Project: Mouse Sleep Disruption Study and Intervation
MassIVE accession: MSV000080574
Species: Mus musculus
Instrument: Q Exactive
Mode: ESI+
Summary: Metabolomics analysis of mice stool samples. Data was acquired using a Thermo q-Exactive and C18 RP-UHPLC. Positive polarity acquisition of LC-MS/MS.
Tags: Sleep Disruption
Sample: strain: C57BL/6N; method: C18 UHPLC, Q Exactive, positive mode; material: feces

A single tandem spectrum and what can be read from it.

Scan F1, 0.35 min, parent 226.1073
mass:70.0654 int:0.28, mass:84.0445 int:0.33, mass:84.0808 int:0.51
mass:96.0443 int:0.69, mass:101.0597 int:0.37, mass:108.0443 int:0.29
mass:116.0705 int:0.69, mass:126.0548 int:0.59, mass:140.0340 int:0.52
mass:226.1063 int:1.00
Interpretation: Ion formula C11H16NO4+; adduct and structure open. Confidence 1.00.
Peak formulas, by exact mass: m/z 70.0654 C4H8N+; m/z 84.0445 C4H6NO+; m/z 84.0808 C5H10N+; m/z 96.0443 C5H6NO+; m/z 101.0597 C5H9O2+; m/z 108.0443 C6H6NO+; m/z 116.0705 C5H10NO2+; m/z 126.0548 C6H8NO2+; m/z 140.0340 C6H6NO3+ loss of C5H10O; m/z 226.1063 precursor
